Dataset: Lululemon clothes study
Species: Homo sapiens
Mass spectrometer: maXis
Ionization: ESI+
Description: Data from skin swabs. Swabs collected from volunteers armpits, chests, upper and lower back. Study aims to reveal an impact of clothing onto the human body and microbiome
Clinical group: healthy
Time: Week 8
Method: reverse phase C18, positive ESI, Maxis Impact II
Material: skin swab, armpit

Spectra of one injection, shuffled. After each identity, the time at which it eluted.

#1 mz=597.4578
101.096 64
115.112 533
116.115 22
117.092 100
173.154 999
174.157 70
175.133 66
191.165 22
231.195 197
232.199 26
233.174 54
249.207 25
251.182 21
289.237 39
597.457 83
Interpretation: Composition C31H65O10+; not identified further. Likely class: Organooxygen compounds. Confidence 0.92. tR 6.6 min.
Annotated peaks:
m/z 101.096 C6H13O+
m/z 115.112 C7H15O+
m/z 117.092 C6H13O2+
m/z 173.154 C10H21O2+
m/z 175.133 C9H19O3+
m/z 231.195 C13H27O3+
m/z 233.174 C12H25O4+
m/z 597.457 C31H65O10+ precursor

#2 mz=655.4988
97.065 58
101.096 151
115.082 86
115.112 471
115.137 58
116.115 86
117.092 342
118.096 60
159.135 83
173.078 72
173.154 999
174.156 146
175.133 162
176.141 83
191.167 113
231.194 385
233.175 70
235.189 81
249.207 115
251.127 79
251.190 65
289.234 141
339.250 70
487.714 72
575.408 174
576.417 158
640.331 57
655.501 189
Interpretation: C34H71O11+; most likely C34H70O11 as [M+H]+. No structure assigned. Likely class: Organooxygen compounds. Confidence 0.92. tR 6.8 min.
Annotated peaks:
m/z 97.065 C6H9O+
m/z 101.096 C6H13O+
m/z 115.112 C7H15O+
m/z 117.092 C6H13O2+
m/z 173.154 C10H21O2+
m/z 175.133 C9H19O3+
m/z 231.194 C13H27O3+
m/z 233.175 C12H25O4+
m/z 235.189 C12H27O4+
m/z 249.207 C13H29O4+
m/z 251.127 C14H19O4+
m/z 289.234 C16H33O4+
m/z 339.250 C20H35O4+
m/z 655.501 C34H71O11+ precursor
Structure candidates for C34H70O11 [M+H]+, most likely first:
CCCCOC(C)COC(C)COC(C)COC(C)COC(C)COC(C)COC(C)COC(C)COC(C)COC(C)CO 23%
CCCCOCC(C)OCC(C)OCC(C)OCC(C)OCC(C)OCC(C)OCC(C)OCC(C)OCC(C)OCC(C)O (in silico) 8%
something else 69%

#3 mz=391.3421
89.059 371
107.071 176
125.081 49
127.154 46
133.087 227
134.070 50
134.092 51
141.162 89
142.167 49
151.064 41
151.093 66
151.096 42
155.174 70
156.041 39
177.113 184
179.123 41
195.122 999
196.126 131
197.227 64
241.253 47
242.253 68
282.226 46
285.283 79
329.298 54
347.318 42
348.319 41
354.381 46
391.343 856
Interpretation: C22H47O5+; most likely C22H46O5 as [M+H]+. No structure assigned. Likely class: Organooxygen compounds. Confidence 0.94. tR 7.4 min.
Annotated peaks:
m/z 107.071 C4H11O3+
m/z 141.162 C10H21+
m/z 151.096 C6H15O4+
m/z 195.122 C8H19O5+
m/z 197.227 C14H29+
m/z 241.253 C16H33O+
m/z 347.318 C20H43O4+ (loss of C2H4O)
m/z 391.343 C22H47O5+ precursor
Structure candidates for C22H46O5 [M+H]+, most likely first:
2-[2-[2-(2-tetradecoxyethoxy)ethoxy]ethoxy]ethanol, CCCCCCCCCCCCCCOCCOCCOCCOCCO 48%
something else 52%

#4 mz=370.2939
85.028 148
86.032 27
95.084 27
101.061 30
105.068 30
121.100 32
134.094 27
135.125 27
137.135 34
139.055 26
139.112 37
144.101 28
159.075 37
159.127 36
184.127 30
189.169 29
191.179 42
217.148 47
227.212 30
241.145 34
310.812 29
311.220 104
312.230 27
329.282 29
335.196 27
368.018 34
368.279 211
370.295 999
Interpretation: Fragments are those of a acylcarnitine. Mass fits CAR 14:1, C21H39NO4, as [M+H]+. tR 5.1 min.
Annotated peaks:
m/z 85.028 C4H5O2+
m/z 95.084 C7H11+
m/z 101.061 C5H9O2+
m/z 105.068 C8H9+
m/z 121.100 C9H13+
m/z 139.055 C11H7+
m/z 139.112 C9H15O+
m/z 144.101 C7H14NO2+
m/z 191.179 C14H23+
m/z 241.145 C13H21O4+
m/z 311.220 C18H31O4+ (loss of C3H9N)
m/z 370.295 C21H40NO4+ precursor

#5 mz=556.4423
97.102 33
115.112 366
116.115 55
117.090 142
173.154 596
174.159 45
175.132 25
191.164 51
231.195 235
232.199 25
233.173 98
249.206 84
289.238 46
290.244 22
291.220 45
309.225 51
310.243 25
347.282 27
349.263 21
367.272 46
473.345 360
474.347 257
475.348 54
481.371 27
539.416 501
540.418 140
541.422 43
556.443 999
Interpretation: C28H62NO9+; most likely C28H58O9 as [M+NH4]+. No structure assigned. Likely class: Organooxygen compounds. Confidence 0.96. tR 6.3 min.
Annotated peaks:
m/z 97.102 C7H13+
m/z 115.112 C7H15O+
m/z 117.090 C6H13O2+
m/z 173.154 C10H21O2+
m/z 175.132 C9H19O3+
m/z 191.164 C10H23O3+
m/z 231.195 C13H27O3+
m/z 233.173 C12H25O4+
m/z 249.206 C13H29O4+
m/z 289.238 C16H33O4+
m/z 309.225 C15H33O6+
m/z 367.272 C18H39O7+
m/z 481.371 C25H53O8+ (loss of C3H9NO)
m/z 539.416 C28H59O9+ (loss of NH3)
m/z 556.443 C28H62NO9+ precursor
Structure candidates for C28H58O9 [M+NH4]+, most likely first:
CCCCOCC(C)OCC(C)OCC(C)OCC(C)OCC(C)OCC(C)OCC(C)OCC(C)O 40%
CCCCOC(C)COC(C)COC(C)COC(C)COC(C)COC(C)COC(C)COC(C)CO 11%
something else 49%

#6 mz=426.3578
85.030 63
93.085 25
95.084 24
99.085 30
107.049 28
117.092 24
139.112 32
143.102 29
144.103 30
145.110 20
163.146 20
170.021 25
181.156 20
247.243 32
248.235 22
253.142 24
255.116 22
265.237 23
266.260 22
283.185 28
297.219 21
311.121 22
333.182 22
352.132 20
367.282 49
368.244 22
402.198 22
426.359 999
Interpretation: Lipid: CAR 18:1 (C25H47NO4, [M+H]+). tR 6.3 min.
Annotated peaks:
m/z 85.030 C4H5O2+
m/z 95.084 C7H11+
m/z 107.049 C7H7O+
m/z 117.092 C6H13O2+
m/z 139.112 C9H15O+
m/z 144.103 C7H14NO2+
m/z 247.243 C18H31+
m/z 248.235 C17H30N+
m/z 367.282 C22H39O4+ (loss of C3H9N)
m/z 426.359 C25H48NO4+ precursor

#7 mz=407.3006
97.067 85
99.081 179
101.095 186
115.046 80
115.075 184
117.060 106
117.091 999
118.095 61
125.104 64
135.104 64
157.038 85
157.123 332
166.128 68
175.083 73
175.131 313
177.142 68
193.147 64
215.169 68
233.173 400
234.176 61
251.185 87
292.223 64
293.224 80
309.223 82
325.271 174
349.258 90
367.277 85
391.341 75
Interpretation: Composition C21H43O7+; not identified further. Likely class: Organooxygen compounds. Confidence 0.99. tR 7.0 min.
Annotated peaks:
m/z 97.067 C6H9O+
m/z 99.081 C6H11O+
m/z 101.095 C6H13O+
m/z 115.075 C6H11O2+
m/z 117.091 C6H13O2+
m/z 157.123 C9H17O2+
m/z 175.131 C9H19O3+
m/z 233.173 C12H25O4+
m/z 251.185 C12H27O5+
m/z 325.271 C20H37O3+ (loss of CH6O4)
m/z 349.258 C18H37O6+ (loss of C3H6O)
Structure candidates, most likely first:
PPG (7), CC(O)COC(C)COC(C)COC(C)COC(C)COC(C)COC(C)CO as [M+H-H2O]+ 7%
C=CCOCC(C)OCC(C)OCC(C)OCC(C)OCC(C)OCC(C)O as [M+H]+ 3%
something else 90%

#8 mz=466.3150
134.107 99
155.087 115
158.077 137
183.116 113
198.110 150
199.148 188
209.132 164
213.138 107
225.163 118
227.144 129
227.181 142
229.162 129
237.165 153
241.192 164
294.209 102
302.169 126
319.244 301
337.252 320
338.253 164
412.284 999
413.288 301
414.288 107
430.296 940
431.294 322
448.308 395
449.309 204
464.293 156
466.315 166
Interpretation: Level 3: C26H43NO6 | [M+H]+ | glycocholic acid or isomer | CC(CCC(=O)NCC(=O)O)C1CCC2C3C(O)CC4CC(O)CCC4(C)C3CC(O)C12C. Belongs to Lipids and lipid-like molecules > Steroids and steroid derivatives. tR 4.2 min.
Annotated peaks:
m/z 183.116 C14H15+
m/z 199.148 C15H19+
m/z 209.132 C16H17+
m/z 225.163 C17H21+
m/z 227.144 C16H19O+
m/z 227.181 C17H23+
m/z 241.192 C18H25+
m/z 319.244 C24H31+
m/z 337.252 C24H33O+
m/z 338.253 C16H36NO6+
m/z 412.284 C26H38NO3+ (loss of 3 H2O)
m/z 430.296 C26H40NO4+ (loss of 2 H2O)
m/z 448.308 C26H42NO5+ (loss of H2O)
m/z 466.315 C26H44NO6+ precursor

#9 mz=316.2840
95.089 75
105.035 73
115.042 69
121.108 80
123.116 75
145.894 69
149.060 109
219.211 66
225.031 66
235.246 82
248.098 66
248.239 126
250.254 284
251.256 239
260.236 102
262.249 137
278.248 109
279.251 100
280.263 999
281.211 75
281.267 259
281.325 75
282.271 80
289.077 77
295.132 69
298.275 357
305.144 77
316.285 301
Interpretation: Composition C18H38NO3+; not identified further. Confidence 0.92. tR 4.8 min.
Annotated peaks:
m/z 123.116 C9H15+
m/z 219.211 C16H27+ (loss of C2H11NO3)
m/z 248.239 C17H30N+ (loss of CH8O3)
m/z 250.254 C17H32N+ (loss of CH6O3)
m/z 280.263 C18H34NO+ (loss of 2 H2O)
m/z 298.275 C18H36NO2+ (loss of H2O)
m/z 316.285 C18H38NO3+ precursor

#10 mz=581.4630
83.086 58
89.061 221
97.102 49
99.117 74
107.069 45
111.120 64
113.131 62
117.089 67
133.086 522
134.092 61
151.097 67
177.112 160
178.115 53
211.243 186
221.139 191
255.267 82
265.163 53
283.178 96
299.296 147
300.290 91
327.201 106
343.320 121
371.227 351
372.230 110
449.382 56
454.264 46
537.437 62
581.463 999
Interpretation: C31H65O9+; most likely C31H64O9 as [M+H]+. No structure assigned. Likely class: Organooxygen compounds. Confidence 0.92. tR 7.6 min.
Annotated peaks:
m/z 83.086 C6H11+
m/z 97.102 C7H13+
m/z 99.117 C7H15+
m/z 107.069 C4H11O3+
m/z 113.131 C8H17+
m/z 117.089 C6H13O2+
m/z 151.097 C6H15O4+
m/z 211.243 C15H31+
m/z 255.267 C17H35O+
m/z 265.163 C12H25O6+
m/z 283.178 C12H27O7+
m/z 299.296 C19H39O2+
m/z 327.201 C14H31O8+
m/z 343.320 C21H43O3+
m/z 371.227 C16H35O9+
m/z 449.382 C25H53O6+
m/z 537.437 C29H61O8+ (loss of C2H4O)
m/z 581.463 C31H65O9+ precursor
Structure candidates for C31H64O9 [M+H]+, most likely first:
CCCCCCCCCCCCCCCOCCOCCOCCOCCOCCOCCOCCOCCO 28%
something else 72%

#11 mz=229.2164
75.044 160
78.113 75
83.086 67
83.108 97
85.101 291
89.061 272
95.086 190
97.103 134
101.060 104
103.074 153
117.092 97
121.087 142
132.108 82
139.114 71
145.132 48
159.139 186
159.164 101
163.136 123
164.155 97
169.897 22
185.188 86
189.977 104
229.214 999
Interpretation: Composition C14H29O2+; not identified further. Likely class: Fatty Acyls. Confidence 0.98. tR 7.0 min.
Annotated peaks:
m/z 75.044 C3H7O2+
m/z 83.086 C6H11+
m/z 85.101 C6H13+
m/z 95.086 C7H11+
m/z 97.103 C7H13+
m/z 101.060 C5H9O2+
m/z 103.074 C5H11O2+
m/z 117.092 C6H13O2+
m/z 159.139 C9H19O2+ (loss of C5H10)
m/z 185.188 C12H25O+ (loss of C2H4O)
m/z 229.214 C14H29O2+ precursor

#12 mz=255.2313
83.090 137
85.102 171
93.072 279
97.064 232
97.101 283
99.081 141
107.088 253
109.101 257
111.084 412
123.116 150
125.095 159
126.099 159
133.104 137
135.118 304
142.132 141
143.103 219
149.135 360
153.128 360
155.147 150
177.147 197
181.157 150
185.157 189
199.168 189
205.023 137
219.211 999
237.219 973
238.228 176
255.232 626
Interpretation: Composition C16H31O2+; not identified further. Confidence 1.00. tR 7.2 min.
Annotated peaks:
m/z 85.102 C6H13+
m/z 93.072 C7H9+
m/z 97.064 C6H9O+
m/z 97.101 C7H13+
m/z 99.081 C6H11O+
m/z 109.101 C8H13+
m/z 123.116 C9H15+
m/z 125.095 C8H13O+
m/z 135.118 C10H15+
m/z 153.128 C10H17O+
m/z 181.157 C12H21O+ (loss of C4H10O)
m/z 199.168 C12H23O2+ (loss of C4H8)
m/z 219.211 C16H27+ (loss of 2 H2O)
m/z 237.219 C16H29O+ (loss of H2O)
m/z 255.232 C16H31O2+ precursor

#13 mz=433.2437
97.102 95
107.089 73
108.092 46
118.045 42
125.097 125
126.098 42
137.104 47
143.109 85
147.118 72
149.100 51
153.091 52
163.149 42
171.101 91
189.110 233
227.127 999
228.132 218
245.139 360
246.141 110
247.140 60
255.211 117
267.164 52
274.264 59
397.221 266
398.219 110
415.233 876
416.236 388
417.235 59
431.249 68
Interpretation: Ion formula probably C21H37O9+. tR 4.3 min.
Annotated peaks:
m/z 97.102 C7H13+
m/z 125.097 C8H13O+
m/z 147.118 C11H15+
m/z 153.091 C9H13O2+
m/z 163.149 C12H19+
m/z 171.101 C9H15O3+
m/z 189.110 C9H17O4+
m/z 227.127 C12H19O4+
m/z 245.139 C12H21O5+
m/z 255.211 C19H27+
m/z 397.221 C21H33O7+ (loss of 2 H2O)
m/z 415.233 C21H35O8+ (loss of H2O)

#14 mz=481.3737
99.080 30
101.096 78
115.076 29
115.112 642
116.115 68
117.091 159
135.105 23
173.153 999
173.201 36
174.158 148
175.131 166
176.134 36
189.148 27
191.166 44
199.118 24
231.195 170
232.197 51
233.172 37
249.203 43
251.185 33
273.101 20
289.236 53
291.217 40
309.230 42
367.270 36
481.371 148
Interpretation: Composition C25H53O8+; not identified further. Likely class: Organooxygen compounds. Confidence 1.00. tR 6.0 min.
Annotated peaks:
m/z 101.096 C6H13O+
m/z 115.112 C7H15O+
m/z 117.091 C6H13O2+
m/z 173.153 C10H21O2+
m/z 175.131 C9H19O3+
m/z 191.166 C10H23O3+
m/z 231.195 C13H27O3+
m/z 289.236 C16H33O4+
m/z 309.230 C15H33O6+
m/z 481.371 C25H53O8+ precursor

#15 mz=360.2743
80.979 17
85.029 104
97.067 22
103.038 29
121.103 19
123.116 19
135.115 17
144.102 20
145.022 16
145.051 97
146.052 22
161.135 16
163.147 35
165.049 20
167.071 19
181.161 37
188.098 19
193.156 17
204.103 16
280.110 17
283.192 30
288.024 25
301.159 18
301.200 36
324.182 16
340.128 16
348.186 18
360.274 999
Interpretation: [M+H]+ of CAR 12:0;O, C19H37NO5 (rule-based lipid annotation). tR 4.3 min.
Annotated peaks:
m/z 85.029 C4H5O2+
m/z 103.038 C4H7O3+
m/z 123.116 C9H15+
m/z 144.102 C7H14NO2+
m/z 145.051 C6H9O4+
m/z 163.147 C12H19+
m/z 167.071 C9H11O3+
m/z 283.192 C16H27O4+ (loss of C3H11NO)
m/z 301.200 C16H29O5+ (loss of C3H9N)
m/z 360.274 C19H38NO5+ precursor
